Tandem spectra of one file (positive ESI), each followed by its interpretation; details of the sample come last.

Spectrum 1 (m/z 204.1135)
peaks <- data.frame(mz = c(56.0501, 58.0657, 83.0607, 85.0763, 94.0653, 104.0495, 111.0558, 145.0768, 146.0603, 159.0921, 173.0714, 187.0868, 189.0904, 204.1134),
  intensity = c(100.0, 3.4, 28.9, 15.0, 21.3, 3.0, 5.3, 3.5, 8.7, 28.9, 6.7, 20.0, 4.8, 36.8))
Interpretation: Peaks explained: 187.0868 C11H11N2O+, 159.0921 C10H11N2+, 94.0653 C6H8N+, 85.0763 C4H9N2+, 83.0607 C4H7N2+, 56.0501 C3H6N+. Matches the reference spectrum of 4-Aminoantipyrine. Formula C11H13N3O, ion [M+H]+, structure Cc1c(N)c(=O)n(-c2ccccc2)n1C. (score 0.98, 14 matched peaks). RT = 108 s

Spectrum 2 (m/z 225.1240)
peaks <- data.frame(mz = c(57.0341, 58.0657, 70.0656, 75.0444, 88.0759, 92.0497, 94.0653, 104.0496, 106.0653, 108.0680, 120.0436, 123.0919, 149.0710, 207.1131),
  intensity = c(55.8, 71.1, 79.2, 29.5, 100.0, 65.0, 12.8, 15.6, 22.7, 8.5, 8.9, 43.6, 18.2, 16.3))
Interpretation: Main product ions: 88.0759 C4H10NO+, 70.0656 C4H8N+. Likely formula C11H16N2O3 ([M+H]+, ion C11H17N2O3+). (p = 0.92). RT = 110 s

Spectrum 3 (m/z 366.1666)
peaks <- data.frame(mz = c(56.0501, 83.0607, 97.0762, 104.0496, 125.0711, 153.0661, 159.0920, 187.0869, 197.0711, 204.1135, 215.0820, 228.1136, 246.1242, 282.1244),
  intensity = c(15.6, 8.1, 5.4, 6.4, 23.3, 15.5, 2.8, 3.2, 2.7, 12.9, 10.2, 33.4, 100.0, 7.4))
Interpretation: Fragments: 246.1242 C13H16N3O2+, 228.1136 C13H14N3O+, 125.0711 C6H9N2O+. Likely formula C17H23N3O6 ([M+H]+, ion C17H24N3O6+). (p = 0.97). RT = 111 s

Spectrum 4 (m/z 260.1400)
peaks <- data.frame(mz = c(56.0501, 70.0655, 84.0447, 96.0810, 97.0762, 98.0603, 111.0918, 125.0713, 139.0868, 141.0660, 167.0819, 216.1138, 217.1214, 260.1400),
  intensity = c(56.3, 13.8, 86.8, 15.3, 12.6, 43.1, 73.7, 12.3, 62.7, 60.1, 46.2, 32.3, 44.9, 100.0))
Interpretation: The ion is C14H18N3O2+. (p = 0.97). RT = 113 s

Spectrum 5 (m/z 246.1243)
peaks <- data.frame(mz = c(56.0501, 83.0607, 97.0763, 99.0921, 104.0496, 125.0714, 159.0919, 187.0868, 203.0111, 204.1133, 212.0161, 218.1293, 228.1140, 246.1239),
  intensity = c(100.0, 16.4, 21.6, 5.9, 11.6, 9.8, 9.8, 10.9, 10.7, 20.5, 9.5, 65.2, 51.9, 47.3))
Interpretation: Peaks explained: 228.1140 C13H14N3O+, 218.1293 C12H16N3O+, 204.1133 C11H14N3O+, 97.0763 C5H9N2+, 83.0607 C4H7N2+, 56.0501 C3H6N+. The ion is C13H16N3O2+. (p = 1.00) Possibly an in-source product of scan 3. RT = 114 s

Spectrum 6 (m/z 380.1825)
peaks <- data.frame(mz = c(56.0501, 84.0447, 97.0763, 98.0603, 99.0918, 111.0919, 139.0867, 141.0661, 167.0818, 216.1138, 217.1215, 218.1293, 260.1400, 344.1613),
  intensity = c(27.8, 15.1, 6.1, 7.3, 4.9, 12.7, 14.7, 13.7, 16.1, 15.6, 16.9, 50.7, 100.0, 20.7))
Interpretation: Assigned ions: 344.1613 C18H22N3O4+, 260.1400 C14H18N3O2+, 218.1293 C12H16N3O+, 216.1138 C12H14N3O+, 167.0818 C8H11N2O2+, 56.0501 C3H6N+. Likely formula C18H25N3O6 ([M+H]+, ion C18H26N3O6+). (p = 0.98). RT = 114 s.
Chance of each structure for C18H25N3O6 [M+H]+: Cc1c(N(C)C2C(O)OC(CO)C(O)C2O)c(=O)n(-c2ccccc2)n1C (in silico), p=0.16; Cc1c(N(C)CC2(O)OC(CO)C(O)C2O)c(=O)n(-c2ccccc2)n1C, p=0.13; none of these, p=0.71

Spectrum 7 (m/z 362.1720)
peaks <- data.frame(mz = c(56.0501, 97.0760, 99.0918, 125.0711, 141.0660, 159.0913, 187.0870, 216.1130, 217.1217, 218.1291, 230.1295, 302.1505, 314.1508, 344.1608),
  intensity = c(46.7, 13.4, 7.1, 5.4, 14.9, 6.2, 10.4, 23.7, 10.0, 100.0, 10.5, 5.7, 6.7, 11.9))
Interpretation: The ion is C18H24N3O5+. This ion alone may not settle the call. (p = 0.96). RT = 115 s

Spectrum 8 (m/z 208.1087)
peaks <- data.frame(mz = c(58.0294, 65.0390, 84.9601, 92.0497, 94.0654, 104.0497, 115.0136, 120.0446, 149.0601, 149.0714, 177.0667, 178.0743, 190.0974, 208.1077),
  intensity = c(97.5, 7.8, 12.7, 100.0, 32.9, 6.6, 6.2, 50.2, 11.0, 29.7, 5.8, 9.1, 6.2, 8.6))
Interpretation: Peaks explained: 120.0446 C7H6NO+, 92.0497 C6H6N+, 58.0294 C2H4NO+. The ion is C10H14N3O2+. (p = 0.96). RT = 117 s

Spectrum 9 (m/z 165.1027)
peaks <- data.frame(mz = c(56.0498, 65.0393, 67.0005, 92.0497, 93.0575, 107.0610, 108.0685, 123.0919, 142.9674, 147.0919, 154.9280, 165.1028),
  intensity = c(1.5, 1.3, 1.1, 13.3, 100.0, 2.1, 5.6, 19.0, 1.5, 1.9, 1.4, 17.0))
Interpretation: Likely formula C9H12N2O ([M+H]+, ion C9H13N2O+). Class: Benzene and substituted derivatives. (p = 0.99). RT = 117 s.
Chance of each structure for C9H12N2O [M+H]+: N-methyl-N'-phenylacetohydrazide, CC(=O)N(C)Nc1ccccc1, p=0.48; none of these, p=0.52

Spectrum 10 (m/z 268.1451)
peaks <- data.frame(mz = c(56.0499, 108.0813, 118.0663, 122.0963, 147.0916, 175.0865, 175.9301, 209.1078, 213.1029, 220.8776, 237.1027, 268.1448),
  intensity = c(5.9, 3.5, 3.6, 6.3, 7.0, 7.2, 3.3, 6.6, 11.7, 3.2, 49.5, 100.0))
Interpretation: Fragment formulas: 237.1027 C15H13N2O+, 213.1029 C13H13N2O+, 209.1078 C14H13N2+, 175.0865 C10H11N2O+, 147.0916 C9H11N2+, 122.0963 C8H12N+. Likely formula C16H17N3O ([M+H]+, ion C16H18N3O+). (p = 0.90). RT = 162 s.
Chance of each structure for C16H17N3O [M+H]+: Cc1c(-c2cccn2C)c(=O)n(-c2ccccc2)n1C (in silico), p=0.19; none of these, p=0.81

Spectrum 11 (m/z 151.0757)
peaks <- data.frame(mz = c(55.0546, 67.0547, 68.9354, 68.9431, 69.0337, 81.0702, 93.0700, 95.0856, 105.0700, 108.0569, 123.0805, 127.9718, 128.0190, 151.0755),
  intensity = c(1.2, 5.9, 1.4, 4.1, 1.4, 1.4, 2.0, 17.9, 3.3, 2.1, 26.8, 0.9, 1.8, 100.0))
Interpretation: The ion is C9H11O2+. (p = 1.00). RT = 173 s

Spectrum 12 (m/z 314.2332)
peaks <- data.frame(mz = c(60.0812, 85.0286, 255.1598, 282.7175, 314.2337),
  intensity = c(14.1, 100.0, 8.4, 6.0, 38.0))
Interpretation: Main product ions: 255.1598 C14H23O4+, 85.0286 C4H5O2+, 60.0812 C3H10N+. The ion is C17H32NO4+. (p = 1.00). RT = 173 s

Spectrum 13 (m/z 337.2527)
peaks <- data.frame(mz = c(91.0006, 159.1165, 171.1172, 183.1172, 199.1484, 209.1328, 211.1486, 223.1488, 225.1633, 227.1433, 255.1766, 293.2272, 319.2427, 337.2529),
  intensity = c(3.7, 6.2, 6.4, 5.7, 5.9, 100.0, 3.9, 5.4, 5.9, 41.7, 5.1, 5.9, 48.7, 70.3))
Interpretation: Peaks explained: 319.2427 C24H31+, 227.1433 C16H19O+, 209.1328 C16H17+. Tentative composition C24H33O+. (p = 0.84). RT = 183 s

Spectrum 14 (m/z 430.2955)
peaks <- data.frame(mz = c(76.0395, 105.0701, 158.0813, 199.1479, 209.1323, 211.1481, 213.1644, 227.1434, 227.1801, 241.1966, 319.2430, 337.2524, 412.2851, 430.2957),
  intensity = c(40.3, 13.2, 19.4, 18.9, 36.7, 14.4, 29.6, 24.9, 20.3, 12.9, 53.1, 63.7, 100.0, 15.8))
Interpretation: Assigned ions: 412.2851 C26H38NO3+, 337.2524 C24H33O+, 319.2430 C24H31+, 76.0395 C2H6NO2+. C26H43NO6, seen as [M+H-2H2O]+. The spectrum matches glycocholic acid, CC(CCC(=O)NCC(=O)O)C1CCC2C3C(O)CC4CC(O)CCC4(C)C3CC(O)C12C (MSI level 2). RT = 187 s

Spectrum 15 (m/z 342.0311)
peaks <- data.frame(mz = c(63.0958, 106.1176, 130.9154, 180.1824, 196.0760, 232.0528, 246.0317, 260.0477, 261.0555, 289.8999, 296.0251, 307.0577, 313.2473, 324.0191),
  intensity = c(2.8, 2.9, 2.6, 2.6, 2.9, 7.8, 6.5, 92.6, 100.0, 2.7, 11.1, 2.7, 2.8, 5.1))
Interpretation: Fragments: 296.0251 C14H12Cl2NO2+, 260.0477 C14H11ClNO2+, 232.0528 C13H11ClNO+. Likely formula C15H13Cl2NO4 ([M+H]+, ion C15H14Cl2NO4+). (p = 0.97). RT = 204 s.
Chance of each structure for C15H13Cl2NO4 [M+H]+: 3'-hydroxy-4'-methoxydiclofenac, COc1cc(Cl)c(Nc2ccccc2CC(=O)O)c(Cl)c1O, p=0.25; COc1cc(Cl)c(Nc2ccc(O)cc2CC(=O)O)c(Cl)c1 (in silico), p=0.06; COc1ccc(Nc2c(Cl)cc(O)cc2Cl)c(CC(=O)O)c1 (in silico), p=0.05; none of these, p=0.64

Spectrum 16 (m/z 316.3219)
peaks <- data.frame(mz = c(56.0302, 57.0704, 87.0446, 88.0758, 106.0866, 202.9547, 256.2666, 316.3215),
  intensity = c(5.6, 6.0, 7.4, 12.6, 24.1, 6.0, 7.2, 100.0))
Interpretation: Likely formula C19H41NO2 ([M+H]+, ion C19H42NO2+). (p = 0.92). RT = 290 s.
Chance of each structure: 2-[2-hydroxyethyl(pentadecyl)amino]ethanol, CCCCCCCCCCCCCCCN(CCO)CCO as [M+H]+, p=0.38; FA 19:0, CCCCCCCCCCCCCCCCCCC(=O)O as [M+NH4]+, p=0.19; Methyl stearate, CCCCCCCCCCCCCCCCCC(=O)OC as [M+NH4]+, p=0.10; none of these, p=0.33

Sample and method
Sample origin: Homo sapiens
MS platform: Q Exactive
Preparation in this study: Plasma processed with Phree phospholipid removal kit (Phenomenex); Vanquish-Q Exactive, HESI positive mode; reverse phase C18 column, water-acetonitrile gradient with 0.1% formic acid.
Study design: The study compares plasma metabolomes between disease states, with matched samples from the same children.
Material: blood plasma
Method: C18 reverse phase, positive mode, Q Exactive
Extract: methanol-water 4:1
Clinical group: other illness (unspecified)
Dataset: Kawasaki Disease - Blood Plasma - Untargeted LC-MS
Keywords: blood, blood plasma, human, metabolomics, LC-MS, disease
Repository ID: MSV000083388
